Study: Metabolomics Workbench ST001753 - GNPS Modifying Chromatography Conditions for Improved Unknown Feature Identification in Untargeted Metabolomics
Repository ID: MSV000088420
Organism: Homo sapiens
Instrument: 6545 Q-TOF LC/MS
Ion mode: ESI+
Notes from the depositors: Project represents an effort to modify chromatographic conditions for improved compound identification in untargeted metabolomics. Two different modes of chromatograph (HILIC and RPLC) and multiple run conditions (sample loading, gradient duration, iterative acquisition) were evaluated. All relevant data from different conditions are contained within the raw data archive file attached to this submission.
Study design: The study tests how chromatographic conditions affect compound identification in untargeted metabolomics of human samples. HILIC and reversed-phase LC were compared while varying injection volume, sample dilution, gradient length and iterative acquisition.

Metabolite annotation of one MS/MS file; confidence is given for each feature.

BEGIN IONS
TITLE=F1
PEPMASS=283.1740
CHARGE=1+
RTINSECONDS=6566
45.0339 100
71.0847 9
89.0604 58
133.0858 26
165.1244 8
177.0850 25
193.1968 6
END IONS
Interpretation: Hexaethylene glycol, OCCOCCOCCOCCOCCOCCO; C12H26O7, [M+H]+. No standard was run. Class: Organooxygen compounds.
Fragment ions: 45.0339: C2H5O+; 71.0847: C5H11+; 89.0604: C4H9O2+ (piece *CCOCCO); 133.0858: C6H13O3+ (piece *CCOCCOCCO)
Possible structures for C12H26O7 [M+H]+ (probability): Hexaethylene glycol, OCCOCCOCCOCCOCCOCCO (95%); not listed (5%)

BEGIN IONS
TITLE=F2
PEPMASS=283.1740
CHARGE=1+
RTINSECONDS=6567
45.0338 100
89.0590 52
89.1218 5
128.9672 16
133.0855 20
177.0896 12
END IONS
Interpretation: Hexaethylene glycol, OCCOCCOCCOCCOCCOCCO; C12H26O7, [M+H]+. No standard was run. Class: Organooxygen compounds.
Fragment ions: 45.0338: C2H5O+; 89.0590: C4H9O2+ (piece *CCOCCO); 133.0855: C6H13O3+ (piece *CCOCCOCCO)
Possible structures for C12H26O7 [M+H]+ (probability): Hexaethylene glycol, OCCOCCOCCOCCOCCOCCO (95%); not listed (5%)

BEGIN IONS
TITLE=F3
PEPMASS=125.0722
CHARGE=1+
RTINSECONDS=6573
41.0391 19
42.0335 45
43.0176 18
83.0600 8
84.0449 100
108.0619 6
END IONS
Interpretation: Ion formula C6H9N2O+; adduct and structure open.
Fragment ions: 41.0391: C3H5+; 42.0335: C2H4N+; 43.0176: C2H3O+; 83.0600: C4H7N2+; 84.0449: C4H6NO+

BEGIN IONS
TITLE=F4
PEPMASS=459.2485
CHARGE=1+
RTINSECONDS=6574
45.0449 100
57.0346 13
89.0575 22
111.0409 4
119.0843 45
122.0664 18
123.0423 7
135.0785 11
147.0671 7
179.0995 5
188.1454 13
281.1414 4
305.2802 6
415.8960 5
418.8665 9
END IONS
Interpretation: Unknown.

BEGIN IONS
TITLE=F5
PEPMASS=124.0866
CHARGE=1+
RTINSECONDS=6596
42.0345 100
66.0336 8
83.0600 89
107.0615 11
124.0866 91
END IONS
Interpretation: Ion formula C6H10N3+; adduct and structure open.
Fragment ions: 42.0345: C2H4N+; 66.0336: C4H4N+; 83.0600: C4H7N2+; 124.0866: precursor

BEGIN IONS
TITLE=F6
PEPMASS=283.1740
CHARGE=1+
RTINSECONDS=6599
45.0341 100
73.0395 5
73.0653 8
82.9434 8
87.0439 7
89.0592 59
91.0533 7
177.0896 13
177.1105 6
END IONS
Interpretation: Hexaethylene glycol, OCCOCCOCCOCCOCCOCCO; C12H26O7, [M+H]+. No standard was run. Class: Organooxygen compounds.
Fragment ions: 45.0341: C2H5O+; 73.0653: C4H9O+; 87.0439: C4H7O2+; 89.0592: C4H9O2+ (piece *CCOCCO); 91.0533: C7H7+
Possible structures for C12H26O7 [M+H]+ (probability): Hexaethylene glycol, OCCOCCOCCOCCOCCOCCO (94%); not listed (6%)

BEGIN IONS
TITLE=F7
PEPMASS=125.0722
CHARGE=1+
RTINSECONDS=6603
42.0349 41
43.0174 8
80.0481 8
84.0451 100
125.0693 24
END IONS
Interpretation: Ion formula C6H9N2O+; adduct and structure open.
Fragment ions: 42.0349: C2H4N+; 43.0174: C2H3O+; 84.0451: C4H6NO+; 125.0693: precursor

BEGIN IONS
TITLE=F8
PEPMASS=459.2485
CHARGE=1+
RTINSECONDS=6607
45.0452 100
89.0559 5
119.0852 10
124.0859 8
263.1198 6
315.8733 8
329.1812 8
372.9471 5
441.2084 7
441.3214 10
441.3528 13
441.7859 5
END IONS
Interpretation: Not annotated.

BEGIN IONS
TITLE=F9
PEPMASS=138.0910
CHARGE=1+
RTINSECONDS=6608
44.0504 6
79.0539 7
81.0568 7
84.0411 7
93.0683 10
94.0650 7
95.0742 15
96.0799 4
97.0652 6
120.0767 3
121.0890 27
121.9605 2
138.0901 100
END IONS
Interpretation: Ion formula C8H12NO+; adduct and structure open. Class: Pyridines and derivatives.
Fragment ions: 44.0504: C2H6N+; 79.0539: C6H7+; 94.0650: C6H8N+; 97.0652: C6H9O+; 121.0890: C8H11N+•; 138.0901: precursor
Possible structures for C8H12NO [M]+ (probability): 1-hydroxy-2,4,6-trimethylpyridin-1-ium, Cc1cc(C)[n+](O)c(C)c1 (15%); 1-hydroxy-2,3,4-trimethylpyridin-1-ium, Cc1cc[n+](O)c(C)c1C (10%); 1-hydroxy-2,4,5-trimethylpyridin-1-ium, Cc1cc(C)[n+](O)cc1C (10%); 1-hydroxy-2,3,6-trimethylpyridin-1-ium, Cc1ccc(C)[n+](O)c1C (8%); not listed (57%)

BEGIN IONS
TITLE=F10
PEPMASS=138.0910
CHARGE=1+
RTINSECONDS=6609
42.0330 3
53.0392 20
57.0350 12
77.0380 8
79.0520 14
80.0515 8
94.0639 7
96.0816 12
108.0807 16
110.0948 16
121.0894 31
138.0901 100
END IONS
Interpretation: Ion formula C8H12NO+; adduct and structure open. Class: Pyridines and derivatives.
Fragment ions: 42.0330: C2H4N+; 53.0392: C4H5+; 77.0380: C6H5+; 94.0639: C6H8N+; 96.0816: C6H10N+; 108.0807: C7H10N+; 121.0894: C8H11N+•; 138.0901: precursor
Possible structures (probability): (2,6-dimethyl-4-pyridinyl)methanol, Cc1cc(CO)cc(C)n1 as [M+H]+ (20%); (1,6-dimethylpyridin-1-ium-3-yl)methanol, Cc1ccc(CO)c[n+]1C as [M]+ (12%); (1,5-dimethylpyridin-1-ium-3-yl)methanol, Cc1cc(CO)c[n+](C)c1 as [M]+ (11%); Cc1c[n+](C)ccc1CO as [M]+ (in silico) (4%); not listed (53%)

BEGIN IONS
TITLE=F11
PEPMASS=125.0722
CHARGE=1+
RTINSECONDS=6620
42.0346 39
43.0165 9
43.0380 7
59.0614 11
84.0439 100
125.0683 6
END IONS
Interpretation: Ion formula C6H9N2O+; adduct and structure open.
Fragment ions: 42.0346: C2H4N+; 59.0614: C2H7N2+; 84.0439: C4H6NO+

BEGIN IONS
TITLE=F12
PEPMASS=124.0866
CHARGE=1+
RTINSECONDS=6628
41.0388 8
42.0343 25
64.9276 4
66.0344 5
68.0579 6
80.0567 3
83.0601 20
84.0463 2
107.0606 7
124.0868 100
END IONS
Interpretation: Ion formula C6H10N3+; adduct and structure open.
Fragment ions: 41.0388: C3H5+; 42.0343: C2H4N+; 66.0344: C4H4N+; 83.0601: C4H7N2+; 107.0606: C6H7N2+; 124.0868: precursor

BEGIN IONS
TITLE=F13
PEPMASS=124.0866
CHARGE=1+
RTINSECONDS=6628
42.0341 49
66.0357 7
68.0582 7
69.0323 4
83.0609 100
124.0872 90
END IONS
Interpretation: Ion formula C6H10N3+; adduct and structure open.
Fragment ions: 42.0341: C2H4N+; 83.0609: C4H7N2+; 124.0872: precursor

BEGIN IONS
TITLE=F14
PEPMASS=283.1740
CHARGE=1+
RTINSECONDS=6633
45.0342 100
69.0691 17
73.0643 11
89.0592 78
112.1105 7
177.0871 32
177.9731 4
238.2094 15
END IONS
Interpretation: Hexaethylene glycol, OCCOCCOCCOCCOCCOCCO; C12H26O7, [M+H]+. No standard was run.
Fragment ions: 45.0342: C2H5O+; 69.0691: C5H9+; 73.0643: C4H9O+; 89.0592: C4H9O2+ (piece *CCOCCO)
Possible structures for C12H26O7 [M+H]+ (probability): Hexaethylene glycol, OCCOCCOCCOCCOCCOCCO (93%); not listed (7%)

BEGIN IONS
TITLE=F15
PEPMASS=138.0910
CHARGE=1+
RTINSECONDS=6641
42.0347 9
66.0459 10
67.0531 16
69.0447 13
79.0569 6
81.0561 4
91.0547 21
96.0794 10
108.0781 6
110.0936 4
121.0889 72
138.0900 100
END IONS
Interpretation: Ion formula C8H12NO+; adduct and structure open.
Fragment ions: 42.0347: C2H4N+; 67.0531: C5H7+; 91.0547: C7H7+; 121.0889: C8H11N+•; 138.0900: precursor
Possible structures (probability): 1-hydroxy-2,3,4-trimethylpyridin-1-ium, Cc1cc[n+](O)c(C)c1C as [M]+ (14%); 1-hydroxy-2,3,6-trimethylpyridin-1-ium, Cc1ccc(C)[n+](O)c1C as [M]+ (11%); 1-hydroxy-2,4,6-trimethylpyridin-1-ium, Cc1cc(C)[n+](O)c(C)c1 as [M]+ (10%); 1-hydroxy-3,4,5-trimethylpyridin-1-ium, Cc1c[n+](O)cc(C)c1C as [M]+ (9%); 2,4,5-trimethyl-1-oxidopyridin-1-ium, Cc1cc(C)[n+]([O-])cc1C as [M+H]+ (4%); not listed (52%)

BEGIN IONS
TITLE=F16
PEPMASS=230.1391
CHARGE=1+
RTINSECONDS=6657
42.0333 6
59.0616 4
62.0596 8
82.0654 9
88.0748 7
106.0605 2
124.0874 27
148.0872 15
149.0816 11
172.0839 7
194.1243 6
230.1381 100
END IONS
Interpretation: Ion formula C12H16N5+; adduct and structure open.
Fragment ions: 42.0333: C2H4N+; 82.0654: C5H8N+; 124.0874: C6H10N3+; 148.0872: C8H10N3+; 149.0816: C7H9N4+; 230.1381: precursor

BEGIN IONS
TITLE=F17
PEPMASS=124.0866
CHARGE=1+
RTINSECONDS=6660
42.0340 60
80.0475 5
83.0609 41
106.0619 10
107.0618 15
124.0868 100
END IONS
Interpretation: Ion formula C6H10N3+; adduct and structure open. Possibly formed in the source.
Fragment ions: 42.0340: C2H4N+; 83.0609: C4H7N2+; 124.0868: precursor

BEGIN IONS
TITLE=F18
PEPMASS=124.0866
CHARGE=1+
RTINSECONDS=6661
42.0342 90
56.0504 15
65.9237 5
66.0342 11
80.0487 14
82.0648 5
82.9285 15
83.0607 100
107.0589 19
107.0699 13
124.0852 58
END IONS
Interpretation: Ion formula C6H10N3+; adduct and structure open. Possibly formed in the source.
Fragment ions: 42.0342: C2H4N+; 56.0504: C3H6N+; 66.0342: C4H4N+; 80.0487: C5H6N+; 82.0648: C5H8N+; 83.0607: C4H7N2+

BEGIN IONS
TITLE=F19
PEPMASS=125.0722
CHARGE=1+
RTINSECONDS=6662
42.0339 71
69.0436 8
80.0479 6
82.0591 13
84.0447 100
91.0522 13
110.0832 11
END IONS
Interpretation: Ion formula C6H9N2O+; adduct and structure open.
Fragment ions: 42.0339: C2H4N+; 69.0436: C3H5N2+; 84.0447: C4H6NO+

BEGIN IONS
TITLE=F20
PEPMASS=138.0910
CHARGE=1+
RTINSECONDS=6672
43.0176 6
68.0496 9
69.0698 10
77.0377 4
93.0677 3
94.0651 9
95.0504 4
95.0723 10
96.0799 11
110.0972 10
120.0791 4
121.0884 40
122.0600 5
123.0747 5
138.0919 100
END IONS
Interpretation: Ion C8H12NO+, likely [M+H]+ of C8H11NO; structure open.
Fragment ions: 43.0176: C2H3O+; 68.0496: C4H6N+; 69.0698: C5H9+; 77.0377: C6H5+; 94.0651: C6H8N+; 96.0799: C6H10N+; 110.0972: C7H12N+; 121.0884: C8H11N+•; 122.0600: C7H8NO+; 138.0919: precursor
Possible structures (probability): 2,4,6-Trimethylpyridine 1-oxide, Cc1cc(C)[n+]([O-])c(C)c1 as [M+H]+ (25%); 1-hydroxy-2,4,5-trimethylpyridin-1-ium, Cc1cc(C)[n+](O)cc1C as [M]+ (13%); 1-hydroxy-2,3,6-trimethylpyridin-1-ium, Cc1ccc(C)[n+](O)c1C as [M]+ (9%); 1-hydroxy-2,3,4-trimethylpyridin-1-ium, Cc1cc[n+](O)c(C)c1C as [M]+ (7%); 2,3,5-trimethyl-1-oxidopyridin-1-ium, Cc1cc(C)c(C)[n+]([O-])c1 as [M+H]+ (4%); not listed (42%)

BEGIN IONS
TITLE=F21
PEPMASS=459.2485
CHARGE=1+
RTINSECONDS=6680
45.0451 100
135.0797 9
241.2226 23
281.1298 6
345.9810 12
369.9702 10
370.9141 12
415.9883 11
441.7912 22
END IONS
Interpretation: No annotation.

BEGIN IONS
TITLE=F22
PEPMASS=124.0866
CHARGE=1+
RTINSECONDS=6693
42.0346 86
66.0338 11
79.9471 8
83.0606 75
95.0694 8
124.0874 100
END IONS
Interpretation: Ion formula C6H10N3+; adduct and structure open.
Fragment ions: 42.0346: C2H4N+; 66.0338: C4H4N+; 83.0606: C4H7N2+; 124.0874: precursor

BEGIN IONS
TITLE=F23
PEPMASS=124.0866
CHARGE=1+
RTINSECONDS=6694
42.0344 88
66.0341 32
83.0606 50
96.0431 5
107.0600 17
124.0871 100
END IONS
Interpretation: Ion formula C6H10N3+; adduct and structure open.
Fragment ions: 42.0344: C2H4N+; 66.0341: C4H4N+; 83.0606: C4H7N2+; 107.0600: C6H7N2+; 124.0871: precursor

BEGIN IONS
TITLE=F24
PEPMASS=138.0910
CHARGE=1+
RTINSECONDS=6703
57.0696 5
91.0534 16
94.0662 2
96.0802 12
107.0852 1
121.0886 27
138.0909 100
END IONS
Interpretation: Ion formula C8H12NO+; adduct and structure open.
Fragment ions: 57.0696: C4H9+; 91.0534: C7H7+; 96.0802: C6H10N+; 121.0886: C8H11N+•; 138.0909: precursor
Possible structures for C8H12NO [M]+ (probability): 1-hydroxy-2,3,6-trimethylpyridin-1-ium, Cc1ccc(C)[n+](O)c1C (6%); 1-hydroxy-3,4,5-trimethylpyridin-1-ium, Cc1c[n+](O)cc(C)c1C (5%); not listed (89%)

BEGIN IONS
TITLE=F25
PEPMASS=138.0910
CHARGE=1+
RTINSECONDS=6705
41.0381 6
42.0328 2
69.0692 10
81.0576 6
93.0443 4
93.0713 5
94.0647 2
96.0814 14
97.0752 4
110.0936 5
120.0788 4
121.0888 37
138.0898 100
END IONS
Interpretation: Ion formula C8H12NO+; adduct and structure open.
Fragment ions: 41.0381: C3H5+; 42.0328: C2H4N+; 69.0692: C5H9+; 94.0647: C6H8N+; 96.0814: C6H10N+; 121.0888: C8H11N+•; 138.0898: precursor
Possible structures (probability): 1-hydroxy-2,3,4-trimethylpyridin-1-ium, Cc1cc[n+](O)c(C)c1C as [M]+ (14%); 1-hydroxy-2,3,6-trimethylpyridin-1-ium, Cc1ccc(C)[n+](O)c1C as [M]+ (11%); 1-hydroxy-2,4,6-trimethylpyridin-1-ium, Cc1cc(C)[n+](O)c(C)c1 as [M]+ (10%); 1-hydroxy-3,4,5-trimethylpyridin-1-ium, Cc1c[n+](O)cc(C)c1C as [M]+ (9%); 2,4,5-trimethyl-1-oxidopyridin-1-ium, Cc1cc(C)[n+]([O-])cc1C as [M+H]+ (4%); not listed (52%)
